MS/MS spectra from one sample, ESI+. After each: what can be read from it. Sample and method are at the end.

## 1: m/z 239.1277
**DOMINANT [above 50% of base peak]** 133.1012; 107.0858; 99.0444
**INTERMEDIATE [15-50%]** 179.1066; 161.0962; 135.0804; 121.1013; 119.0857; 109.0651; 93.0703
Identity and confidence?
The ion is C13H19O4+. (p = 1.00). Elutes at 166 s.
Peak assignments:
- 93.0703: C7H9+ (C6H10O4 lost)
- 99.0444: C5H7O2+ (C8H12O2 lost)
- 107.0858: C8H11+ (C5H8O4 lost)
- 109.0651: C7H9O+ (C6H10O3 lost)
- 119.0857: C9H11+ (C4H8O4 lost)
- 161.0962: C11H13O+ (C2H6O3 lost)
- 179.1066: C11H15O2+ (C2H4O2 lost)

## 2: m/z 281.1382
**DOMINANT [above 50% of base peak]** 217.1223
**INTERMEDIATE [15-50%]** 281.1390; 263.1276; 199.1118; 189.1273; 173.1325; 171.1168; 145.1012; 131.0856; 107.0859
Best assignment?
C15H21O5+; most likely C15H20O5 as [M+H]+. No structure assigned. (p = 0.95). Elutes at 167 s.
Peak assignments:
- 107.0859: C8H11+ (C7H10O5 lost)
- 171.1168: C13H15+ (C2H6O5 lost)
- 173.1325: C13H17+ (C2H4O5 lost)
- 189.1273: C13H17O+ (C2H4O4 lost)
- 199.1118: C14H15O+ (CH6O4 lost)
- 217.1223: C14H17O2+ (CH2O2 + H2O lost)
- 263.1276: C15H19O4+ (H2O lost)
- 281.1390: C15H21O5+ precursor

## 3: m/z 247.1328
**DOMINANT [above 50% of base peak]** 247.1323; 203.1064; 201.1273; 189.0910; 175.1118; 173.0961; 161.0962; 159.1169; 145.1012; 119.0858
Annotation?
The ion is C15H19O3+. (p = 1.00). Elutes at 167 s.
Peak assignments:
- 119.0858: C9H11+ (C6H8O3 lost)
- 161.0962: C11H13O+ (C4H6O2 lost)
- 173.0961: C12H13O+ (C3H6O2 lost)
- 175.1118: C12H15O+ (C3H4O2 lost)
- 189.0910: C12H13O2+ (C3H6O lost)
- 201.1273: C14H17O+ (CH2O2 lost)
- 203.1064: C13H15O2+ (C2H4O lost)
- 247.1323: C15H19O3+ precursor

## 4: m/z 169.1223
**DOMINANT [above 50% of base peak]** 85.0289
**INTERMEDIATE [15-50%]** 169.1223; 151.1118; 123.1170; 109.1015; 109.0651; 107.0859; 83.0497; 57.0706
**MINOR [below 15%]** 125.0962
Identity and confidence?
C10H17O2+; most likely C10H16O2 as [M+H]+. No structure assigned. (p = 0.91). Elutes at 168 s.
Peak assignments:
- 57.0706: C4H9+ (C6H8O2 lost)
- 83.0497: C5H7O+ (C5H10O lost)
- 85.0289: C4H5O2+ (C6H12 lost)
- 107.0859: C8H11+ (C2H6O2 lost)
- 109.0651: C7H9O+ (C3H8O lost)
- 109.1015: C8H13+ (C2H4O2 lost)
- 123.1170: C9H15+ (CH2O2 lost)
- 125.0962: C8H13O+ (C2H4O lost)
- 151.1118: C10H15O+ (H2O lost)
- 169.1223: C10H17O2+ precursor

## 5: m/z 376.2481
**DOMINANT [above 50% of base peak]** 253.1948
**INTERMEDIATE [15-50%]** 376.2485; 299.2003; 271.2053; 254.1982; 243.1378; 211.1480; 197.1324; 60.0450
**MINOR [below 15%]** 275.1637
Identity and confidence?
The ion is C22H34NO4+. (p = 1.00). Elutes at 168 s.
Peak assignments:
- 197.1324: C15H17+ (C7H17NO4 lost)
- 211.1480: C16H19+ (C6H15NO4 lost)
- 243.1378: C16H19O2+ (C6H15NO2 lost)
- 253.1948: C19H25+ (C3H9NO4 lost)
- 271.2053: C19H27O+ (C3H7NO3 lost)
- 299.2003: C20H27O2+ (C2H7NO2 lost)
- 376.2485: C22H34NO4+ precursor

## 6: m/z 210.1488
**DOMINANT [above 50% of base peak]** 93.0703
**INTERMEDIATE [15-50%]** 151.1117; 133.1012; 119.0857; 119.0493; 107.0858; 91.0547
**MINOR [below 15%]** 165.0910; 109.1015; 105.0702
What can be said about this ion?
The ion is C12H20NO2+. (p = 0.96). Elutes at 168 s.
Peak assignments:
- 91.0547: C7H7+ (C5H13NO2 lost)
- 93.0703: C7H9+ (C5H11NO2 lost)
- 105.0702: C8H9+ (C4H11NO2 lost)
- 107.0858: C8H11+ (C4H9NO2 lost)
- 109.1015: C8H13+ (C4H7NO2 lost)
- 119.0857: C9H11+ (C3H9NO2 lost)
- 151.1117: C10H15O+ (C2H5NO lost)
- 165.0910: C10H13O2+ (C2H7N lost)

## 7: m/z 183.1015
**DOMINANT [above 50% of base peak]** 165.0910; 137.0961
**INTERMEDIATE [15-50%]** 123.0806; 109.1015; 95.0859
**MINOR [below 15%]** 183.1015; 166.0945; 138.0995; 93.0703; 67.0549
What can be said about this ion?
The ion is C10H15O3+. (p = 1.00). Elutes at 168 s.
Peak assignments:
- 67.0549: C5H7+ (C5H8O3 lost)
- 93.0703: C7H9+ (C3H6O3 lost)
- 95.0859: C7H11+ (C3H4O3 lost)
- 109.1015: C8H13+ (C2H2O3 lost)
- 137.0961: C9H13O+ (CH2O2 lost)
- 165.0910: C10H13O2+ (H2O lost)
- 183.1015: C10H15O3+ precursor

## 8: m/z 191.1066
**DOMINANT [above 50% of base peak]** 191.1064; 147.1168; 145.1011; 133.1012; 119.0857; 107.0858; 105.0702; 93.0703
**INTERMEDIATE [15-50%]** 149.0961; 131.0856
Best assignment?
The ion is C12H15O2+. (p = 1.00). Elutes at 169 s.
Peak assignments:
- 93.0703: C7H9+ (C5H6O2 lost)
- 105.0702: C8H9+ (C4H6O2 lost)
- 107.0858: C8H11+ (C4H4O2 lost)
- 119.0857: C9H11+ (C3H4O2 lost)
- 147.1168: C11H15+ (CO2 lost)
- 191.1064: C12H15O2+ precursor

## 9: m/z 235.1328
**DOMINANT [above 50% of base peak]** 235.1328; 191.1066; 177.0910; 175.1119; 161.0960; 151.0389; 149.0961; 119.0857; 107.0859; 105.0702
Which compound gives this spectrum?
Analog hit: Eremofortin B | C=C(C)C1CC2(C)C(=CC1=O)C1OC1C(O)C2C | [M+H]+ | delta -14.0157 | -CH2. Likely C14H18O3, observed as [M+H]+. The link is tentative. Elutes at 169 s.
Peak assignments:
- 105.0702: C8H9+ (C6H10O3 lost)
- 107.0859: C8H11+ (C6H8O3 lost)
- 119.0857: C9H11+ (C5H8O3 lost)
- 161.0960: C11H13O+ (C3H6O2 lost)
- 175.1119: C12H15O+ (C2H4O2 lost)
- 177.0910: C11H13O2+ (C3H6O lost)
- 191.1066: C12H15O2+ (C2H4O lost)
- 235.1328: C14H19O3+ precursor

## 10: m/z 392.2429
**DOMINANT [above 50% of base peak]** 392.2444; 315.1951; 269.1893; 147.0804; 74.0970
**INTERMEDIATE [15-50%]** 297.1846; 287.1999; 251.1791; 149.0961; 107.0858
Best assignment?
The ion is C22H34NO5+. Class: Prenol lipids. (p = 1.00). Elutes at 169 s.
Peak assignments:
- 107.0858: C8H11+
- 251.1791: C19H23+ (C3H11NO5 lost)
- 297.1846: C20H25O2+ (C2H9NO3 lost)
- 392.2444: C22H34NO5+ precursor

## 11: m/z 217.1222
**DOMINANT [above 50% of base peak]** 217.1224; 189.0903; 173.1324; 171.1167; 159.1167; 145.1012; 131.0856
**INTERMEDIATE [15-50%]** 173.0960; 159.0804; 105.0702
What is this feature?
The ion is C14H17O2+. (p = 1.00). Elutes at 169 s.
Peak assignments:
- 105.0702: C8H9+ (C6H8O2 lost)
- 159.0804: C11H11O+ (C3H6O lost)
- 171.1167: C13H15+ (CH2O2 lost)
- 173.0960: C12H13O+ (C2H4O lost)
- 173.1324: C13H17+ (CO2 lost)
- 217.1224: C14H17O2+ precursor

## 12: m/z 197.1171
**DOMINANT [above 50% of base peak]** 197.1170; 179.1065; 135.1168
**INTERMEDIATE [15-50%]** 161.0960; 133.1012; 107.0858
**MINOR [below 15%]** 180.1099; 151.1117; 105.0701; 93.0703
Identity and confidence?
Putatively Loliolide (C11H16O3, [M+H]+): CC1(C)CC(O)CC2(C)OC(=O)C=C12. Elutes at 170 s.
Peak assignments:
- 93.0703: C7H9+ (C4H8O3 lost)
- 105.0701: C8H9+ (C3H8O3 lost)
- 107.0858: C8H11+ (C3H6O3 lost)
- 135.1168: C10H15+ (CH2O3 lost)
- 151.1117: C10H15O+ (CH2O2 lost)
- 161.0960: C11H13O+ (2 H2O lost)
- 179.1065: C11H15O2+ (H2O lost)
- 197.1170: C11H17O3+ precursor

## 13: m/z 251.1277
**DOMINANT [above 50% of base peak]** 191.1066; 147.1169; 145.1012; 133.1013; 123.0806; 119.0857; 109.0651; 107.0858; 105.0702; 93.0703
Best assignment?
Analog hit: Dihydroartemisinin | CC1CCC2C(C)C(O)OC3OC4(C)CCC1C32OO4 | [M+H-2H2O]+ | delta +1.9793 | +O -CH2. That gives C14H19O4+. The formula is firmer than the structure. Elutes at 171 s.
Peak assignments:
- 93.0703: C7H9+ (C7H10O4 lost)
- 105.0702: C8H9+ (C6H10O4 lost)
- 107.0858: C8H11+ (C6H8O4 lost)
- 109.0651: C7H9O+ (C7H10O3 lost)
- 119.0857: C9H11+ (C5H8O4 lost)
- 147.1169: C11H15+ (C3H4O4 lost)
- 191.1066: C12H15O2+ (C2H4O2 lost)

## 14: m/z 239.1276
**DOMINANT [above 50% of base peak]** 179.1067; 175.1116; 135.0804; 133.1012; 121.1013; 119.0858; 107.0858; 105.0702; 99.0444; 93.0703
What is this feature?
Level 3: related to the [M+H-H2O]+ ion of artemisinin, CC1CCC2C(C)C(=O)OC3OC4(C)CCC1C32OO4, with -C2H2 (-26.0157 Da). That gives C13H19O4+. The scaffold is a hypothesis. Elutes at 171 s.
Peak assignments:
- 93.0703: C7H9+ (C6H10O4 lost)
- 99.0444: C5H7O2+ (C8H12O2 lost)
- 105.0702: C8H9+ (C5H10O4 lost)
- 107.0858: C8H11+ (C5H8O4 lost)
- 119.0858: C9H11+ (C4H8O4 lost)
- 175.1116: C12H15O+ (CH2O2 + H2O lost)
- 179.1067: C11H15O2+ (C2H4O2 lost)

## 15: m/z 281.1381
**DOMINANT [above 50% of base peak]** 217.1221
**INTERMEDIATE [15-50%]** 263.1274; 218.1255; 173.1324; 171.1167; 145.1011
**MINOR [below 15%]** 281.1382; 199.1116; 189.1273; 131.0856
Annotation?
Level 3: related to the [M+H]+ ion of Gibberellin A14, C=C1CC23CC1CCC2C1(C)CCC(O)C(C)(C(=O)O)C1C3C(=O)O, with -C5H8 (-68.0626 Da). So [M+H]+ of C15H20O5. The scaffold is a hypothesis. Elutes at 173 s.
Peak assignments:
- 171.1167: C13H15+ (C2H6O5 lost)
- 173.1324: C13H17+ (C2H4O5 lost)
- 189.1273: C13H17O+ (C2H4O4 lost)
- 199.1116: C14H15O+ (CH6O4 lost)
- 217.1221: C14H17O2+ (CH2O2 + H2O lost)
- 263.1274: C15H19O4+ (H2O lost)
- 281.1382: C15H21O5+ precursor

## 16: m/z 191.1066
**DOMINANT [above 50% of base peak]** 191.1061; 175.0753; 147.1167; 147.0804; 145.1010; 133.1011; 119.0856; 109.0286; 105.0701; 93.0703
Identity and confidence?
The ion is C12H15O2+. (p = 0.99). Elutes at 174 s.
Peak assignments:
- 93.0703: C7H9+ (C5H6O2 lost)
- 105.0701: C8H9+ (C4H6O2 lost)
- 109.0286: C6H5O2+ (C6H10 lost)
- 119.0856: C9H11+ (C3H4O2 lost)
- 147.1167: C11H15+ (CO2 lost)
- 175.0753: C11H11O2+ (CH4 lost)
- 191.1061: C12H15O2+ precursor

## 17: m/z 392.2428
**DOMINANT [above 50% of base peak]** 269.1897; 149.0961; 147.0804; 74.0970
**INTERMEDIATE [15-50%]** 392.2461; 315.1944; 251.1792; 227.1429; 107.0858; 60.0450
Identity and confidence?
The ion is C22H34NO5+. (p = 1.00). Elutes at 175 s.
Peak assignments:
- 107.0858: C8H11+
- 227.1429: C16H19O+ (C6H15NO4 lost)
- 251.1792: C19H23+ (C3H11NO5 lost)
- 269.1897: C19H25O+ (C3H9NO4 lost)
- 392.2461: C22H34NO5+ precursor

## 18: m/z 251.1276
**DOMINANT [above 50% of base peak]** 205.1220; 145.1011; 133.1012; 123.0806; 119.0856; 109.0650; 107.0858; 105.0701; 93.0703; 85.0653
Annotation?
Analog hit: Dihydroartemisinin | CC1CCC2C(C)C(O)OC3OC4(C)CCC1C32OO4 | [M+H-2H2O]+ | delta +1.9793 | +O -CH2. That gives C14H19O4+. The scaffold is a hypothesis. Elutes at 176 s.
Peak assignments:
- 93.0703: C7H9+ (C7H10O4 lost)
- 105.0701: C8H9+ (C6H10O4 lost)
- 107.0858: C8H11+ (C6H8O4 lost)
- 109.0650: C7H9O+ (C7H10O3 lost)
- 119.0856: C9H11+ (C5H8O4 lost)
- 205.1220: C13H17O2+ (CH2O2 lost)

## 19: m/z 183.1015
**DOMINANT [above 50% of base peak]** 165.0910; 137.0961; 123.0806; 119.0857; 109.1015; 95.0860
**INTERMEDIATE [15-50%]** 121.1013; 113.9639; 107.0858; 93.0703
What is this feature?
The ion is C10H15O3+. (p = 1.00). Elutes at 176 s.
Peak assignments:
- 93.0703: C7H9+ (C3H6O3 lost)
- 95.0860: C7H11+ (C3H4O3 lost)
- 107.0858: C8H11+ (C2H4O3 lost)
- 109.1015: C8H13+ (C2H2O3 lost)
- 119.0857: C9H11+ (CH2O2 + H2O lost)
- 137.0961: C9H13O+ (CH2O2 lost)
- 165.0910: C10H13O2+ (H2O lost)

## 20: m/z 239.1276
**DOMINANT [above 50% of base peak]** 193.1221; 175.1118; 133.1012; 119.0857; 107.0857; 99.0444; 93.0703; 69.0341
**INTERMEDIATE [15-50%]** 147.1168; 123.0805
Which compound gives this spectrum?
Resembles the [M+H-H2O]+ spectrum of artemisinin (CC1CCC2C(C)C(=O)OC3OC4(C)CCC1C32OO4, m/z 265.1434); the precursor differs by -C2H2. Ion formula C13H19O4+. The formula is firmer than the structure. Elutes at 177 s.
Peak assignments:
- 69.0341: C4H5O+ (C9H14O3 lost)
- 93.0703: C7H9+ (C6H10O4 lost)
- 99.0444: C5H7O2+ (C8H12O2 lost)
- 107.0857: C8H11+ (C5H8O4 lost)
- 119.0857: C9H11+ (C4H8O4 lost)
- 147.1168: C11H15+ (C2H4O4 lost)
- 175.1118: C12H15O+ (CH2O2 + H2O lost)
- 193.1221: C12H17O2+ (CH2O2 lost)

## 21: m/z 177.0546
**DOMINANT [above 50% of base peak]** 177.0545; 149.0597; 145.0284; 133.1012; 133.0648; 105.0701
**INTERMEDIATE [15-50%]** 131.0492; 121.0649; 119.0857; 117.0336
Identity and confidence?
The ion is C10H9O3+. May be an in-source fragment. (p = 1.00). Elutes at 177 s.
Peak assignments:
- 105.0701: C8H9+ (C2O3 lost)
- 117.0336: C8H5O+ (C2H4O2 lost)
- 121.0649: C8H9O+ (C2O2 lost)
- 131.0492: C9H7O+ (CH2O2 lost)
- 133.0648: C9H9O+ (CO2 lost)
- 145.0284: C9H5O2+ (CH4O lost)
- 149.0597: C9H9O2+ (CO lost)
- 177.0545: C10H9O3+ precursor

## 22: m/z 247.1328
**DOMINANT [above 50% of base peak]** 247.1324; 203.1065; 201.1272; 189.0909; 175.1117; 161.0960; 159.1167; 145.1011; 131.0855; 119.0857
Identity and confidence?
The ion is C15H19O3+. (p = 1.00). Elutes at 178 s.
Peak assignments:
- 119.0857: C9H11+ (C6H8O3 lost)
- 161.0960: C11H13O+ (C4H6O2 lost)
- 175.1117: C12H15O+ (C3H4O2 lost)
- 189.0909: C12H13O2+ (C3H6O lost)
- 201.1272: C14H17O+ (CH2O2 lost)
- 203.1065: C13H15O2+ (C2H4O lost)
- 247.1324: C15H19O3+ precursor

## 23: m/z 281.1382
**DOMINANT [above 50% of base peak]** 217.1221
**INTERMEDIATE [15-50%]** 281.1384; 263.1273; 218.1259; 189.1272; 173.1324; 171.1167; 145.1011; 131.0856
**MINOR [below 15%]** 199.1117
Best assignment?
C15H21O5+; most likely C15H20O5 as [M+H]+. No structure assigned. (p = 0.96). Elutes at 178 s.
Peak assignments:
- 171.1167: C13H15+ (C2H6O5 lost)
- 173.1324: C13H17+ (C2H4O5 lost)
- 189.1272: C13H17O+ (C2H4O4 lost)
- 199.1117: C14H15O+ (CH6O4 lost)
- 217.1221: C14H17O2+ (CH2O2 + H2O lost)
- 281.1384: C15H21O5+ precursor

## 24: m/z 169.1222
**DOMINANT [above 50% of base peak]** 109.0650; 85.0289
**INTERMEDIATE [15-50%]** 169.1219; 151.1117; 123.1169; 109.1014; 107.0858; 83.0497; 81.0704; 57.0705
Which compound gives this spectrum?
C10H17O2+; most likely C10H16O2 as [M+H]+. No structure assigned. (p = 0.91). Elutes at 179 s.
Peak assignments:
- 57.0705: C4H9+ (C6H8O2 lost)
- 81.0704: C6H9+ (C4H8O2 lost)
- 83.0497: C5H7O+ (C5H10O lost)
- 85.0289: C4H5O2+ (C6H12 lost)
- 107.0858: C8H11+ (C2H6O2 lost)
- 109.0650: C7H9O+ (C3H8O lost)
- 109.1014: C8H13+ (C2H4O2 lost)
- 123.1169: C9H15+ (CH2O2 lost)
- 151.1117: C10H15O+ (H2O lost)
- 169.1219: C10H17O2+ precursor

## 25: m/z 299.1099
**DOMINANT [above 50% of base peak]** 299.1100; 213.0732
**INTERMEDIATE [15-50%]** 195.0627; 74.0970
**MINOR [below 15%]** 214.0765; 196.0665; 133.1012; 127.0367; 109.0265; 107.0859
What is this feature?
C12H20NaO7+; most likely C12H20O7 as [M+Na]+. No structure assigned. (p = 0.98). Elutes at 180 s.
Ranked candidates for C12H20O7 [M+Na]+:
- 3R-[3R-(3R-Hydroxybutyryloxy)-butyryloxy)buteric acid, CC(O)CC(=O)OC(C)CC(=O)OC(C)CC(=O)O, p=0.29
- other, p=0.71
Peak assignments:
- 107.0859: C8H11+ (C4H9NaO7 lost)
- 109.0265: C4H6NaO2+ (C8H14O5 lost)
- 127.0367: C4H8NaO3+ (C8H12O4 lost)
- 195.0627: C8H12NaO4+ (C4H8O3 lost)
- 213.0732: C8H14NaO5+ (C4H6O2 lost)
- 299.1100: C12H20NaO7+ precursor

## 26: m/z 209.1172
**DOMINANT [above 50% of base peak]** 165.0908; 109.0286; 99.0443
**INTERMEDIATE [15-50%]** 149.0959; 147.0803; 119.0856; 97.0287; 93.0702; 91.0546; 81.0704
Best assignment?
The ion is C12H17O3+. (p = 0.98). Elutes at 180 s.
Peak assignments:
- 81.0704: C6H9+ (C6H8O3 lost)
- 91.0546: C7H7+ (C5H10O3 lost)
- 93.0702: C7H9+ (C5H8O3 lost)
- 97.0287: C5H5O2+ (C7H12O lost)
- 99.0443: C5H7O2+ (C7H10O lost)
- 109.0286: C6H5O2+ (C6H12O lost)
- 119.0856: C9H11+ (C3H6O3 lost)
- 165.0908: C10H13O2+ (C2H4O lost)

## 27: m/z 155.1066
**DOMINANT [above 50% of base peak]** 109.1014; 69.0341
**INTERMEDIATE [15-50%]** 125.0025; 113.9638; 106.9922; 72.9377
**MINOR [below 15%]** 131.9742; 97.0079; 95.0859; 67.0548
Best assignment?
The ion is C9H15O2+. (p = 1.00). Elutes at 180 s.
Peak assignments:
- 67.0548: C5H7+ (C4H8O2 lost)
- 69.0341: C4H5O+ (C5H10O lost)
- 95.0859: C7H11+ (C2H4O2 lost)
- 109.1014: C8H13+ (CH2O2 lost)

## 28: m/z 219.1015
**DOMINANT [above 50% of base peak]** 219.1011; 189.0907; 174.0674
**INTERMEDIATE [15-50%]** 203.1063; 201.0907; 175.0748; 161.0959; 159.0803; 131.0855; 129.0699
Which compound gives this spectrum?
The ion is C13H15O3+. (p = 1.00). Elutes at 181 s.
Peak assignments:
- 129.0699: C10H9+ (C3H6O3 lost)
- 159.0803: C11H11O+ (C2H4O2 lost)
- 161.0959: C11H13O+ (C2H2O2 lost)
- 174.0674: C11H10O2+•
- 175.0748: C11H11O2+ (C2H4O lost)
- 189.0907: C12H13O2+ (CH2O lost)
- 201.0907: C13H13O2+ (H2O lost)
- 219.1011: C13H15O3+ precursor

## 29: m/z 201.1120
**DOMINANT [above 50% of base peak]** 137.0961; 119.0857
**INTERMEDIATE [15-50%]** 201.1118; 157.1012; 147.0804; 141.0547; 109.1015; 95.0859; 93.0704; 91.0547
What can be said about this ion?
C10H17O4+; most likely C10H16O4 as [M+H]+. No structure assigned. (p = 0.94). Elutes at 182 s.
Peak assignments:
- 91.0547: C7H7+ (C3H10O4 lost)
- 93.0704: C7H9+ (C3H8O4 lost)
- 95.0859: C7H11+ (C3H6O4 lost)
- 109.1015: C8H13+ (C2H4O4 lost)
- 119.0857: C9H11+ (CH6O4 lost)
- 137.0961: C9H13O+ (CH2O2 + H2O lost)
- 141.0547: C7H9O3+ (C3H8O lost)
- 201.1118: C10H17O4+ precursor

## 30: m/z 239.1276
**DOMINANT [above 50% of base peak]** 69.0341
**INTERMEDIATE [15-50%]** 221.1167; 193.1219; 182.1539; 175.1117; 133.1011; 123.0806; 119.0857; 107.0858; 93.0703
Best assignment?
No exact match. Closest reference: artemisinin, CC1CCC2C(C)C(=O)OC3OC4(C)CCC1C32OO4 ([M+H-H2O]+ 265.1434), shifted by -26.0157 (-C2H2). That gives C13H19O4+. The scaffold is a hypothesis. Elutes at 183 s.
Peak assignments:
- 69.0341: C4H5O+ (C9H14O3 lost)
- 93.0703: C7H9+ (C6H10O4 lost)
- 107.0858: C8H11+ (C5H8O4 lost)
- 119.0857: C9H11+ (C4H8O4 lost)
- 175.1117: C12H15O+ (CH2O2 + H2O lost)
- 193.1219: C12H17O2+ (CH2O2 lost)

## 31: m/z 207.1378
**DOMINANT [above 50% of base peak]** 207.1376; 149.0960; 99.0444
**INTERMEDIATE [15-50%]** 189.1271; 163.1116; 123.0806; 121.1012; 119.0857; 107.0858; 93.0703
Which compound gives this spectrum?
The ion is C13H19O2+. (p = 1.00). Elutes at 183 s.
Peak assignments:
- 93.0703: C7H9+ (C6H10O2 lost)
- 99.0444: C5H7O2+ (C8H12 lost)
- 107.0858: C8H11+ (C5H8O2 lost)
- 119.0857: C9H11+ (C4H8O2 lost)
- 163.1116: C11H15O+ (C2H4O lost)
- 189.1271: C13H17O+ (H2O lost)
- 207.1376: C13H19O2+ precursor

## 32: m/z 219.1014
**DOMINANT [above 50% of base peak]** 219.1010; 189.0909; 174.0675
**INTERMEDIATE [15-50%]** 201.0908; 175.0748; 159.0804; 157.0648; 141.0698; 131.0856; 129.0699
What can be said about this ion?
The ion is C13H15O3+. (p = 1.00). Elutes at 186 s.
Peak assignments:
- 129.0699: C10H9+ (C3H6O3 lost)
- 141.0698: C11H9+ (C2H6O3 lost)
- 157.0648: C11H9O+ (C2H6O2 lost)
- 159.0804: C11H11O+ (C2H4O2 lost)
- 174.0675: C11H10O2+•
- 175.0748: C11H11O2+ (C2H4O lost)
- 189.0909: C12H13O2+ (CH2O lost)
- 201.0908: C13H13O2+ (H2O lost)
- 219.1010: C13H15O3+ precursor

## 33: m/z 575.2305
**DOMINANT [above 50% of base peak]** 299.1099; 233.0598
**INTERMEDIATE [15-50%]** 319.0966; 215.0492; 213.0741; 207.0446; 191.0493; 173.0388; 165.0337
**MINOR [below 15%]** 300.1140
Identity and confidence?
C24H40NaO14+; most likely C12H20O7 as [2M+Na]+. No structure assigned. Another ion of the same compound would help confirm this. (p = 0.92). Elutes at 187 s.
Peak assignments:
- 213.0741: C8H14NaO5+
- 233.0598: C16H9O2+
- 299.1099: C12H20NaO7+

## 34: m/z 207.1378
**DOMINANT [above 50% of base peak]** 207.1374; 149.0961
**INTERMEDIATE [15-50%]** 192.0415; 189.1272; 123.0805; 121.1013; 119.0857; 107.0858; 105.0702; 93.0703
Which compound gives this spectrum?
The ion is C13H19O2+. (p = 1.00). Elutes at 189 s.
Peak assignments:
- 93.0703: C7H9+ (C6H10O2 lost)
- 105.0702: C8H9+ (C5H10O2 lost)
- 107.0858: C8H11+ (C5H8O2 lost)
- 119.0857: C9H11+ (C4H8O2 lost)
- 189.1272: C13H17O+ (H2O lost)
- 207.1374: C13H19O2+ precursor

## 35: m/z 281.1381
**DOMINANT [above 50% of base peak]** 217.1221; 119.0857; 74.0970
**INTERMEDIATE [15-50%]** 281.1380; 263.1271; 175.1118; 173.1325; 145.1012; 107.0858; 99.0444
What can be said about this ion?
C15H21O5+; most likely C15H20O5 as [M+H]+. No structure assigned. (p = 0.92). Elutes at 189 s.
Peak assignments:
- 99.0444: C5H7O2+ (C10H14O3 lost)
- 107.0858: C8H11+ (C7H10O5 lost)
- 119.0857: C9H11+ (C6H10O5 lost)
- 173.1325: C13H17+ (C2H4O5 lost)
- 175.1118: C12H15O+ (C3H6O4 lost)
- 217.1221: C14H17O2+ (CH2O2 + H2O lost)
- 281.1380: C15H21O5+ precursor

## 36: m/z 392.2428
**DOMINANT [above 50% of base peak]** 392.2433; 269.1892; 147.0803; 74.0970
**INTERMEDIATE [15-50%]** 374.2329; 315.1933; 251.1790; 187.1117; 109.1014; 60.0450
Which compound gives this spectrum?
The ion is C22H34NO5+. (p = 1.00). Elutes at 190 s.
Peak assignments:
- 109.1014: C8H13+
- 187.1117: C13H15O+
- 374.2329: C22H32NO4+ (H2O lost)
- 392.2433: C22H34NO5+ precursor

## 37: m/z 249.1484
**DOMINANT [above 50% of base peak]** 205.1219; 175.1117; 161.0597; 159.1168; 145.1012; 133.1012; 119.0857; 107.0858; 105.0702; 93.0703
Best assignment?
The ion is C15H21O3+. (p = 1.00). Elutes at 192 s.
Peak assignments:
- 93.0703: C7H9+ (C8H12O3 lost)
- 105.0702: C8H9+ (C7H12O3 lost)
- 107.0858: C8H11+ (C7H10O3 lost)
- 119.0857: C9H11+ (C6H10O3 lost)
- 161.0597: C10H9O2+ (C5H12O lost)
- 175.1117: C12H15O+ (C3H6O2 lost)
- 205.1219: C13H17O2+ (C2H4O lost)

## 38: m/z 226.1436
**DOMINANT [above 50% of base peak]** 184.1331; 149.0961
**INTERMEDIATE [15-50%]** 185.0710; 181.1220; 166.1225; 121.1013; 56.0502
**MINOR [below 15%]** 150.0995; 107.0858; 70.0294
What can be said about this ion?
The ion is C12H20NO3+. (p = 0.99). Elutes at 194 s.
Peak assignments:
- 56.0502: C3H6N+ (C9H14O3 lost)
- 70.0294: C3H4NO+ (C9H16O2 lost)
- 107.0858: C8H11+ (C4H9NO3 lost)
- 166.1225: C10H16NO+ (C2H4O2 lost)
- 181.1220: C11H17O2+ (CH3NO lost)
- 184.1331: C10H18NO2+ (C2H2O lost)

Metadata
Source given for the study: environmental samples
Instrument: Q Exactive HF
Preparation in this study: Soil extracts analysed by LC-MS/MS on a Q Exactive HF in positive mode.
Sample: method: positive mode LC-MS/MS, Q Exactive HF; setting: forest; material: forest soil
Title: Tuebingen Forest Soil Meta-Metabolome
